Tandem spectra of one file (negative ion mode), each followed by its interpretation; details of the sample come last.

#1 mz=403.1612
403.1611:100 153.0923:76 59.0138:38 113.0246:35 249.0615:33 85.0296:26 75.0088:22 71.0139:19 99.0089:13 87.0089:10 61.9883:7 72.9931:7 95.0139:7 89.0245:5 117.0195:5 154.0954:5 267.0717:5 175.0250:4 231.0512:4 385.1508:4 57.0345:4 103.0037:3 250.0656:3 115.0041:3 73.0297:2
Best ion formula, uncertain: C18H27O10-. Collision energy 27.5.
Peak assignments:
57.0345: C3H5O-
59.0138: C2H3O2-
71.0139: C3H3O2-
72.9931: C2HO3-
75.0088: C2H3O3-
85.0296: C4H5O2-
87.0089: C3H3O3-
89.0245: C3H5O3-
95.0139: C5H3O2-
99.0089: C4H3O3-
113.0246: C5H5O3-
117.0195: C4H5O4-
153.0923: C9H13O2-
175.0250: C6H7O6-
231.0512: C9H11O7-
249.0615: C9H13O8-
267.0717: C9H15O9-
385.1508: C18H25O9- (H2O lost)
403.1611: C18H27O10- (precursor)

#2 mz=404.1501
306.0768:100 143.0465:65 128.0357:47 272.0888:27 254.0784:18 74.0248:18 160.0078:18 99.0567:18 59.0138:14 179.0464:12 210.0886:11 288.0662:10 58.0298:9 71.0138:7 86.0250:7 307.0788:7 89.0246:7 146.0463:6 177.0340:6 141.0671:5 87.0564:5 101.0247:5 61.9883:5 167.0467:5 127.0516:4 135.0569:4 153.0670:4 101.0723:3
Likely formula C16H27N3O7S ([M-H]-, ion C16H26N3O7S-). Class: Carboxylic acids and derivatives. Collision energy 27.5.
Possible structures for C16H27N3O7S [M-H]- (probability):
20% CCCC(CC=O)SCC(NC(=O)CCC(N)C(=O)O)C(=O)NCC(=O)O
80% something else
Peak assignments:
58.0298: C2H4NO-
59.0138: C2H3O2-
71.0138: C3H3O2-
74.0248: C2H4NO2-
86.0250: C3H4NO2-
87.0564: C3H7N2O-
89.0246: C3H5O3-
99.0567: C4H7N2O-
101.0247: C4H5O3-
127.0516: C5H7N2O2-
128.0357: C5H6NO3-
141.0671: C6H9N2O2-
143.0465: C5H7N2O3-
146.0463: C5H8NO4-
160.0078: C5H6NO3S-
167.0467: C7H7N2O3-
179.0464: C8H7N2O3-
210.0886: C9H12N3O3-
254.0784: C10H12N3O5-
272.0888: C10H14N3O6-
288.0662: C10H14N3O5S-
306.0768: C10H16N3O6S- (C6H10O lost)

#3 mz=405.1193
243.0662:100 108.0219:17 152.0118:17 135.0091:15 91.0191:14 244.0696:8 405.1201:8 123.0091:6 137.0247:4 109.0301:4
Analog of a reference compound (O=C(Cc1ccccc1)c1ccc(OC2OC(CO)C(O)C(O)C2O)cc1O); mass difference +15.9949, +O. Ion C20H21O9-, neutral C20H22O9. Likely change: an extra oxygen (hydroxylated or oxidized form). The link is tentative. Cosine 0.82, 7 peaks. Collision energy 27.5.
Peak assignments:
108.0219: C6H4O2-•
109.0301: C6H5O2-
152.0118: C7H4O4-•
243.0662: C14H11O4-
405.1201: C20H21O9- (precursor)

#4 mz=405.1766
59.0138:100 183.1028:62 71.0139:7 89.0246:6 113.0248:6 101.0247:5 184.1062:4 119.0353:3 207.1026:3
The ion is C18H29O10-. Collision energy 27.5.
Peak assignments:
59.0138: C2H3O2-
71.0139: C3H3O2-
89.0246: C3H5O3-
101.0247: C4H5O3-
113.0248: C5H5O3-
183.1028: C10H15O3-

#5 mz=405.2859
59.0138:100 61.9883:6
The ion is C21H41O7-. Collision energy 27.5.
Peak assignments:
59.0138: C2H3O2-

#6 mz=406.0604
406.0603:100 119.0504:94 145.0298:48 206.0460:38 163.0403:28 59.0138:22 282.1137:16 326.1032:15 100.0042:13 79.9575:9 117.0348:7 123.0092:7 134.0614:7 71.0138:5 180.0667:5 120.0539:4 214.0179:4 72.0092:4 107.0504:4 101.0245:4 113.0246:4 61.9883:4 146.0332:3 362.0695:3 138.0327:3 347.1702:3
Likely formula C18H17NO8S ([M-H]-, ion C18H16NO8S-). Collision energy 27.5.
Possible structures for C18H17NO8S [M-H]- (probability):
9% O=C(C=Cc1ccc(O)cc1)NC(Cc1ccc(OS(=O)(=O)O)cc1)C(=O)O (in silico)
5% O=C(C=Cc1ccc(OS(=O)(=O)O)cc1)NC(Cc1ccc(O)cc1)C(=O)O (in silico)
86% something else
Peak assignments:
59.0138: C2H3O2-
71.0138: C3H3O2-
72.0092: C2H2NO2-
100.0042: C3H2NO3-
101.0245: C4H5O3-
107.0504: C7H7O-
113.0246: C5H5O3-
117.0348: C8H5O-
119.0504: C8H7O-
134.0614: C8H8NO-
145.0298: C9H5O2-
163.0403: C9H7O3-
180.0667: C9H10NO3-
206.0460: C10H8NO4-
214.0179: C8H8NO4S-
282.1137: C17H16NO3-
326.1032: C18H16NO5- (SO3 lost)
406.0603: C18H16NO8S- (precursor)

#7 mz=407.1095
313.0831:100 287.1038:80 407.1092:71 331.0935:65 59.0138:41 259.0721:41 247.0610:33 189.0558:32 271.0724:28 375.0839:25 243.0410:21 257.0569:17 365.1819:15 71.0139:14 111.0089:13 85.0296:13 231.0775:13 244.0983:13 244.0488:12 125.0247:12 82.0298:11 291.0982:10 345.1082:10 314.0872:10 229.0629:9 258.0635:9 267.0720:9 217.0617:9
Likely formula C18H20N2O9 ([M-H]-, ion C18H19N2O9-). Collision energy 27.5.
Peak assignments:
59.0138: C2H3O2-
71.0139: C3H3O2-
82.0298: C4H4NO-
85.0296: C4H5O2-
111.0089: C5H3O3-
125.0247: C6H5O3-
189.0558: C11H9O3-
217.0617: C11H9N2O3-
229.0629: C12H9N2O3-
231.0775: C12H11N2O3-
243.0410: C12H7N2O4-
244.0488: C12H8N2O4-•
244.0983: C14H14NO3-
247.0610: C13H11O5-
257.0569: C13H9N2O4-
259.0721: C13H11N2O4-
271.0724: C14H11N2O4-
287.1038: C15H15N2O4-
291.0982: C14H15N2O5-
313.0831: C16H13N2O5- (C2H6O4 lost)
331.0935: C16H15N2O6- (C2H4O3 lost)
375.0839: C17H15N2O8- (CH4O lost)
407.1092: C18H19N2O9- (precursor)

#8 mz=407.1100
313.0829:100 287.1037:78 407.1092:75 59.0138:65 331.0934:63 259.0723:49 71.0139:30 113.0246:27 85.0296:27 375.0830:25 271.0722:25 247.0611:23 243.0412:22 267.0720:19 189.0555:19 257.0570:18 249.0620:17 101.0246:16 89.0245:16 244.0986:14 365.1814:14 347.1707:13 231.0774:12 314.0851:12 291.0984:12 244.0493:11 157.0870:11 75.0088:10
Likely formula C18H20N2O9 ([M-H]-, ion C18H19N2O9-). Collision energy 27.5.
Peak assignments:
59.0138: C2H3O2-
71.0139: C3H3O2-
75.0088: C2H3O3-
85.0296: C4H5O2-
89.0245: C3H5O3-
101.0246: C4H5O3-
113.0246: C5H5O3-
157.0870: C8H13O3-
189.0555: C11H9O3-
231.0774: C12H11N2O3-
243.0412: C12H7N2O4-
244.0493: C12H8N2O4-•
244.0986: C14H14NO3-
247.0611: C13H11O5-
249.0620: C9H13O8-
257.0570: C13H9N2O4-
259.0723: C13H11N2O4-
271.0722: C14H11N2O4-
287.1037: C15H15N2O4-
291.0984: C14H15N2O5-
313.0829: C16H13N2O5- (C2H6O4 lost)
331.0934: C16H15N2O6- (C2H4O3 lost)
375.0830: C17H15N2O8- (CH4O lost)
407.1092: C18H19N2O9- (precursor)

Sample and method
Source given for the study: Ziziphus jujuba
Acquired on: Q Exactive
Title: Reference metabolome of Ziziphus jujuba, several tissues, redundant spectra removed
